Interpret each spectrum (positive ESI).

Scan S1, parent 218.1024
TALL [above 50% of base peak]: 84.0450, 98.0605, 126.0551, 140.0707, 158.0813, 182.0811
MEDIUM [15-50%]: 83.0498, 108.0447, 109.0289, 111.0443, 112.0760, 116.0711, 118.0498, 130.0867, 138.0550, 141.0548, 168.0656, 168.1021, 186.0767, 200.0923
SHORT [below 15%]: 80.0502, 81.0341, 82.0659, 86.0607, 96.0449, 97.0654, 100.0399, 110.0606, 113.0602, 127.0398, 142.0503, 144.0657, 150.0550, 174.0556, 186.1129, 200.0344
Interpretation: Ion formula C9H16NO5+; adduct and structure open. Elutes at 104 s.

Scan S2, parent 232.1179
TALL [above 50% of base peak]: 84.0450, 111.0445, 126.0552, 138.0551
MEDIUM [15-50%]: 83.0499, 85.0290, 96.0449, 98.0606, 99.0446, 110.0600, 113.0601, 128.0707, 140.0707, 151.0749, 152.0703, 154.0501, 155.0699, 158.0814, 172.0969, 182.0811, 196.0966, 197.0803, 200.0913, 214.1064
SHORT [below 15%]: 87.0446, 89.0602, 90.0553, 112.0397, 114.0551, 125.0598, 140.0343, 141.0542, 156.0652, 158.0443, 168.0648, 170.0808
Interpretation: Ion formula C10H18NO5+; adduct and structure open. Elutes at 104 s.

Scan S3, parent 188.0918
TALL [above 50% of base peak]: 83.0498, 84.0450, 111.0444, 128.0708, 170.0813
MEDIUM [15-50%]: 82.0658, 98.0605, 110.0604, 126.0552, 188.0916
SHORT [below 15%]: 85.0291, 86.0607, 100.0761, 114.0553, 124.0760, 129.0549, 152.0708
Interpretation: Ion formula C8H14NO4+; adduct and structure open. Class: Organooxygen compounds. Possibly formed in the source. Elutes at 105 s.

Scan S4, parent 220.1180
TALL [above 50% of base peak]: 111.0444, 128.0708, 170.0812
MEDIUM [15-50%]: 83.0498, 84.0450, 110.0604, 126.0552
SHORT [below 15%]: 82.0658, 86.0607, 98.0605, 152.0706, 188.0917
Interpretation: Ion formula C9H18NO5+; adduct and structure open. Elutes at 106 s.

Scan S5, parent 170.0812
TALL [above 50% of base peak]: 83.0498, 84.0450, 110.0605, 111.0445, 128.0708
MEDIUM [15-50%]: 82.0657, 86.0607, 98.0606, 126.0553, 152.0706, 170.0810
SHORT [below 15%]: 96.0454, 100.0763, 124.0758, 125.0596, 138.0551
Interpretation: Ion formula C8H12NO3+; adduct and structure open. Possibly formed in the source. Elutes at 106 s.

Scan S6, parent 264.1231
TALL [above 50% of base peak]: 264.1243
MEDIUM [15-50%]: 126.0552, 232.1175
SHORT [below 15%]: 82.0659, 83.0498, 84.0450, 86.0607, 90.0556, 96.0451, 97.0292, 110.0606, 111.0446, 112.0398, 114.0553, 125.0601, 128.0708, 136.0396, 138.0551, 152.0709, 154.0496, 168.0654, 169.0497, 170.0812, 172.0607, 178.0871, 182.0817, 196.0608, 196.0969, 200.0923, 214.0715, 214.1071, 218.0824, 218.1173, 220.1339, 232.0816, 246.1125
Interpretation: Ion formula C14H18NO4+; adduct and structure open. Elutes at 108 s.

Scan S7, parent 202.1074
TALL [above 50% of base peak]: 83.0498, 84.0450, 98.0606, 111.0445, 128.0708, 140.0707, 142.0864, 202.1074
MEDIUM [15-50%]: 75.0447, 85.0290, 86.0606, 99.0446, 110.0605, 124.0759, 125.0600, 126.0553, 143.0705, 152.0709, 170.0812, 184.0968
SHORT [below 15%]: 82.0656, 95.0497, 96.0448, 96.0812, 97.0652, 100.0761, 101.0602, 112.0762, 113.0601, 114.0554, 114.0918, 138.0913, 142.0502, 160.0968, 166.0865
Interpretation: Ion formula C9H16NO4+; adduct and structure open. Possibly formed in the source. Elutes at 109 s.

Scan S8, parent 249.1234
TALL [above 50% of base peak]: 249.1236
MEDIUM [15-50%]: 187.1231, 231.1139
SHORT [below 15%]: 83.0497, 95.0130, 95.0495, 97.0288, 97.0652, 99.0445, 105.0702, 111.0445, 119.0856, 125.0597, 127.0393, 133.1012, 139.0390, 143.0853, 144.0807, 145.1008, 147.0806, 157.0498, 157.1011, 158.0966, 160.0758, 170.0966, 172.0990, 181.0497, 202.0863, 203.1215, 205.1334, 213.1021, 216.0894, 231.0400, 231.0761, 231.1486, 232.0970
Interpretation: Ion formula C13H17N2O3+; adduct and structure open. Elutes at 111 s.

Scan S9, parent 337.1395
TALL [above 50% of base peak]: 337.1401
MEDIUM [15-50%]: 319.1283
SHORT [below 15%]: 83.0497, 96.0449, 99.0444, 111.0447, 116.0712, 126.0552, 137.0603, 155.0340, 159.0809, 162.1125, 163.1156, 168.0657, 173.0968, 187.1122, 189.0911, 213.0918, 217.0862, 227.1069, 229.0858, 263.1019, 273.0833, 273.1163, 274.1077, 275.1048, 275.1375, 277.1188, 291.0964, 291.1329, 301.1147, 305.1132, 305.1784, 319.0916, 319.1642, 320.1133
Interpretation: Tentative composition C16H21N2O6+. Elutes at 112 s.

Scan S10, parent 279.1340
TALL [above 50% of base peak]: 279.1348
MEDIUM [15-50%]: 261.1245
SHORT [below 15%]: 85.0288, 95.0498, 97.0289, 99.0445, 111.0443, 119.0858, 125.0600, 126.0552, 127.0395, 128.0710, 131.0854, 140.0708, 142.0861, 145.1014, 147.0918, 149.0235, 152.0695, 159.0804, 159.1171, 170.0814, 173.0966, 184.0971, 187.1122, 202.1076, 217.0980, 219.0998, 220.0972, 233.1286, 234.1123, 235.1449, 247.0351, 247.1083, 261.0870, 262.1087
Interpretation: Ion formula C14H19N2O4+; adduct and structure open. Elutes at 113 s.

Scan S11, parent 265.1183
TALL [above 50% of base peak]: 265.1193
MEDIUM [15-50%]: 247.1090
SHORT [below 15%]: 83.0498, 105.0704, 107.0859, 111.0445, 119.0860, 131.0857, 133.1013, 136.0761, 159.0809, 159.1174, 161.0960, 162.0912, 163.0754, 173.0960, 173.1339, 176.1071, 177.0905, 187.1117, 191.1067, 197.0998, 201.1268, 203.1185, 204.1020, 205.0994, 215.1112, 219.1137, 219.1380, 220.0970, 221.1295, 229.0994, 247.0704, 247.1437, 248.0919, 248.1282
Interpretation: Ion formula C13H17N2O4+; adduct and structure open. Elutes at 113 s.

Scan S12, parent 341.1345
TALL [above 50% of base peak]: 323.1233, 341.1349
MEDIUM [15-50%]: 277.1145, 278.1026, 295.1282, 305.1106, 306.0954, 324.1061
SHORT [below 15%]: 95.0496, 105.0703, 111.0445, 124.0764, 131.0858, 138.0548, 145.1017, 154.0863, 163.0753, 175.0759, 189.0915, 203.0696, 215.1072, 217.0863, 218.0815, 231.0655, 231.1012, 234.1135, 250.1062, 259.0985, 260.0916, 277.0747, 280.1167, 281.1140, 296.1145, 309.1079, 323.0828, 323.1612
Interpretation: Ion formula C15H21N2O7+; adduct and structure open. Elutes at 114 s.

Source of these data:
Source given for the study: environmental samples
Acquired on: Q Exactive
Preparation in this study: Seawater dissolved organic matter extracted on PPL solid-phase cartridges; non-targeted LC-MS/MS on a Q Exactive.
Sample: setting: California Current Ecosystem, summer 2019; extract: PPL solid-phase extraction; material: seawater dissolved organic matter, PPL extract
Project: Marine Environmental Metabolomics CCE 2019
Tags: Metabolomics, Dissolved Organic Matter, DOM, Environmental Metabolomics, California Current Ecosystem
